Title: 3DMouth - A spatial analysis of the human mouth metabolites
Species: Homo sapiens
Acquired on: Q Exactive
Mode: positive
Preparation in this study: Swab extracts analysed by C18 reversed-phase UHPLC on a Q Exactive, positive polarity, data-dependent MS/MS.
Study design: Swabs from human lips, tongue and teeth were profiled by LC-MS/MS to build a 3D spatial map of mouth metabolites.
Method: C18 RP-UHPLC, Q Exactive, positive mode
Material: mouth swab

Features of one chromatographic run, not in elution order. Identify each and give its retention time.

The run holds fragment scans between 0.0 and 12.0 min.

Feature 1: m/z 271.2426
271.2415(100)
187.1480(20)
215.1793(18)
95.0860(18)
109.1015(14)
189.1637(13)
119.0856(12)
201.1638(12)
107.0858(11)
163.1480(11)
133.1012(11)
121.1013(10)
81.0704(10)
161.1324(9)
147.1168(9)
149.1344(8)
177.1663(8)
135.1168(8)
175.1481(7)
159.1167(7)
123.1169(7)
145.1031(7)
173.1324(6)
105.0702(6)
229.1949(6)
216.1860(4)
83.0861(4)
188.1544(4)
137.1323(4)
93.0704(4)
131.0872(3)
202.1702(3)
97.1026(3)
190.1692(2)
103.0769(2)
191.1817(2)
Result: Composition C20H31+; not identified further. Retention time: 8.3 min.
Peaks:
- m/z 81.0704 C6H9+
- m/z 83.0861 C6H11+
- m/z 93.0704 C7H9+
- m/z 95.0860 C7H11+
- m/z 97.1026 C7H13+
- m/z 105.0702 C8H9+
- m/z 107.0858 C8H11+
- m/z 109.1015 C8H13+
- m/z 119.0856 C9H11+
- m/z 121.1013 C9H13+
- m/z 123.1169 C9H15+
- m/z 131.0872 C10H11+
- m/z 135.1168 C10H15+
- m/z 137.1323 C10H17+
- m/z 145.1031 C11H13+
- m/z 147.1168 C11H15+
- m/z 149.1344 C11H17+
- m/z 159.1167 C12H15+
- m/z 161.1324 C12H17+
- m/z 163.1480 C12H19+
- m/z 173.1324 C13H17+ (C7H14 lost)
- m/z 175.1481 C13H19+ (C7H12 lost)
- m/z 187.1480 C14H19+ (C6H12 lost)
- m/z 189.1637 C14H21+ (C6H10 lost)
- m/z 191.1817 C14H23+ (C6H8 lost)
- m/z 201.1638 C15H21+ (C5H10 lost)
- m/z 215.1793 C16H23+ (C4H8 lost)
- m/z 229.1949 C17H25+ (C3H6 lost)
- m/z 271.2415 C20H31+ (precursor)

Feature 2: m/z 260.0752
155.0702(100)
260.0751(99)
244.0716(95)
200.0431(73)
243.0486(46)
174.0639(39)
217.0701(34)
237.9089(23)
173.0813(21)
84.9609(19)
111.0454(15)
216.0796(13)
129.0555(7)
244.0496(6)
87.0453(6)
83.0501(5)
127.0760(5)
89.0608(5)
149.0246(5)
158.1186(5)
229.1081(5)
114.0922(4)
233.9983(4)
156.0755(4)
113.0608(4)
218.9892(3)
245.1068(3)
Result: Ion C9H11N5NaO3+, likely [M+Na]+ of C9H11N5O3; structure open. This ion alone may not settle the call. Retention time: 1.6 min.
Peaks:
- m/z 83.0501 C5H7O+
- m/z 87.0453 C4H7O2+
- m/z 89.0608 C4H9O2+
- m/z 111.0454 C6H7O2+
- m/z 129.0555 C6H9O3+
- m/z 200.0431 C8H7N3NaO2+ (CH4N2O lost)
- m/z 217.0701 C8H10N4NaO2+ (HNCO lost)
- m/z 243.0486 C9H8N4NaO3+ (NH3 lost)
- m/z 260.0751 C9H11N5NaO3+ (precursor)

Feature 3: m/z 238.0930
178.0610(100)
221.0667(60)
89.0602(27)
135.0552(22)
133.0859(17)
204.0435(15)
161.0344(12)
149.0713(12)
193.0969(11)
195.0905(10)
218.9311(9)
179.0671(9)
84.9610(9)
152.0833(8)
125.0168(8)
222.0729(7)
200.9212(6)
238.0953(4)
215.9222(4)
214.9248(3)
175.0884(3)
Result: Ion C9H12N5O3+, likely [M+H]+ of C9H11N5O3; structure open. Likely class: Benzene and substituted derivatives. Retention time: 1.6 min.
Peaks:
- m/z 89.0602 C4H9O2+
- m/z 135.0552 C7H7N2O+
- m/z 149.0713 C8H9N2O+ (CH3N3O2 lost)
- m/z 152.0833 C7H10N3O+ (C2H2N2O2 lost)
- m/z 161.0344 C8H5N2O2+ (CH7N3O lost)
- m/z 178.0610 C8H8N3O2+ (CH4N2O lost)
- m/z 221.0667 C9H9N4O3+ (NH3 lost)
- m/z 238.0953 C9H12N5O3+ (precursor)

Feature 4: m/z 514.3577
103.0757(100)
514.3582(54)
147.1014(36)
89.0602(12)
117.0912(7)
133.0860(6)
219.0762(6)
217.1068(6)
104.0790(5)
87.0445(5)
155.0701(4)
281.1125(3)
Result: Composition C24H52NO10+; not identified further. This ion alone may not settle the call. Retention time: 3.8 min.
Peaks:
- m/z 87.0445 C4H7O2+
- m/z 89.0602 C4H9O2+
- m/z 103.0757 C5H11O2+
- m/z 117.0912 C6H13O2+
- m/z 147.1014 C7H15O3+
- m/z 217.1068 C10H17O5+
- m/z 514.3582 C24H52NO10+ (precursor)

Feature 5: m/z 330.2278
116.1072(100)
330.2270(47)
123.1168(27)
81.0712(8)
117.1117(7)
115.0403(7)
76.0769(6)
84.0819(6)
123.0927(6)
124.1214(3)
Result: Ion C17H32NO5+, likely [M+H]+ of C17H31NO5; structure open. Likely class: Fatty Acyls. Retention time: 2.2 min.
Peaks:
- m/z 76.0769 C3H10NO+
- m/z 81.0712 C6H9+
- m/z 84.0819 C5H10N+
- m/z 115.0403 C5H7O3+
- m/z 116.1072 C6H14NO+
- m/z 123.1168 C9H15+
- m/z 330.2270 C17H32NO5+ (precursor)
Possible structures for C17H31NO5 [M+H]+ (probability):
- 0.09 COCCN1C(C)(C)CC(OC(=O)CCCC(=O)O)CC1(C)C (in silico)
- 0.06 COCCN1C(C)(C)CC(OC(=O)CCC(=O)OC)CC1(C)C (in silico)
- 0.85 not listed

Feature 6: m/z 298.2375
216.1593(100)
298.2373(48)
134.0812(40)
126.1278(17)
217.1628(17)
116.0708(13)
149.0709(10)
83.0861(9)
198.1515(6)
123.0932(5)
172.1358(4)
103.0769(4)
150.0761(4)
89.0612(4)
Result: Composition C17H32NO3+; not identified further. Retention time: 2.6 min.
Peaks:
- m/z 83.0861 C6H11+
- m/z 103.0769 C5H11O2+
- m/z 116.0708 C5H10NO2+
- m/z 126.1278 C8H16N+
- m/z 134.0812 C5H12NO3+
- m/z 216.1593 C11H22NO3+ (C6H10 lost)
- m/z 298.2373 C17H32NO3+ (precursor)

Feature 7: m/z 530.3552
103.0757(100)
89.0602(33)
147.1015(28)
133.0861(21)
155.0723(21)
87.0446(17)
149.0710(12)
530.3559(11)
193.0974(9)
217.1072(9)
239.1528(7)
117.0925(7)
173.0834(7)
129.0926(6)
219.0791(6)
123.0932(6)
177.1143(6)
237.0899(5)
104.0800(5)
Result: Composition C24H52NO11+; not identified further. Retention time: 4.9 min.
Peaks:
- m/z 87.0446 C4H7O2+
- m/z 89.0602 C4H9O2+
- m/z 103.0757 C5H11O2+
- m/z 117.0925 C6H13O2+
- m/z 129.0926 C7H13O2+
- m/z 147.1015 C7H15O3+
- m/z 177.1143 C8H17O4+
- m/z 217.1072 C10H17O5+
- m/z 219.0791 C16H11O+
- m/z 237.0899 C16H13O2+
- m/z 530.3559 C24H52NO11+ (precursor)

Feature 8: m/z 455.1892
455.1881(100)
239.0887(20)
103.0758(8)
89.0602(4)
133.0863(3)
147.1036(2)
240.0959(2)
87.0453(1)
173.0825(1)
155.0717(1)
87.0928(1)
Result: Composition C20H32NaO10+; not identified further. Likely class: Carboxylic acids and derivatives. This ion alone may not settle the call. Retention time: 2.9 min.
Peaks:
- m/z 87.0453 C4H7O2+
- m/z 89.0602 C4H9O2+
- m/z 103.0758 C5H11O2+
- m/z 147.1036 C7H15O3+
- m/z 173.0825 C8H13O4+
- m/z 239.0887 C10H16NaO5+
- m/z 455.1881 C20H32NaO10+ (precursor)

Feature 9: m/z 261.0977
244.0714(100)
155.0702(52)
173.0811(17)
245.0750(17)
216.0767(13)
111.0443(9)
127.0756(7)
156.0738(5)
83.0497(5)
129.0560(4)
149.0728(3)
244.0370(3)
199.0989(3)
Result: Ion C12H13N4O3+, likely [M+H]+ of C12H12N4O3; structure open. Retention time: 2.2 min.
Peaks:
- m/z 83.0497 C5H7O+
- m/z 111.0443 C6H7O2+
- m/z 173.0811 C9H9N4+ (C3H4O3 lost)
- m/z 216.0767 C11H10N3O2+ (CH3NO lost)
- m/z 244.0714 C12H10N3O3+ (NH3 lost)

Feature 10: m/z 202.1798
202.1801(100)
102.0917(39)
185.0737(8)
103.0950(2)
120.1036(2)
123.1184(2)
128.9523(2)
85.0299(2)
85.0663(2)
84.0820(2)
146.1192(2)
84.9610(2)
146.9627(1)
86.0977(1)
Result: Composition C11H24NO2+; not identified further. Retention time: 0.4 min.
Peaks:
- m/z 84.0820 C5H10N+
- m/z 85.0299 C4H5O2+
- m/z 85.0663 C5H9O+
- m/z 102.0917 C5H12NO+
- m/z 120.1036 C5H14NO2+ (C6H10 lost)
- m/z 123.1184 C9H15+ (C2H9NO2 lost)
- m/z 146.1192 C7H16NO2+ (C4H8 lost)
- m/z 202.1801 C11H24NO2+ (precursor)
Possible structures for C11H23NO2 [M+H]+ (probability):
- 0.11 4-Hydroxy-1-(2-hydroxyethyl)-2,2,6,6-tetramethylpiperidine, CC1(C)CC(O)CC(C)(C)N1CCO
- 0.89 not listed

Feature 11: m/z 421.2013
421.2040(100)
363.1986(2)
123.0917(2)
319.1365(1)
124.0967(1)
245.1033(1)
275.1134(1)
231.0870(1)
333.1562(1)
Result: Ion C17H34NaO10+, likely [M+Na]+ of C17H34O10; structure open. This ion alone may not settle the call. Retention time: 2.5 min.
Peaks:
- m/z 231.0870 C10H15O6+
- m/z 275.1134 C10H20NaO7+
- m/z 421.2040 C17H34NaO10+ (precursor)
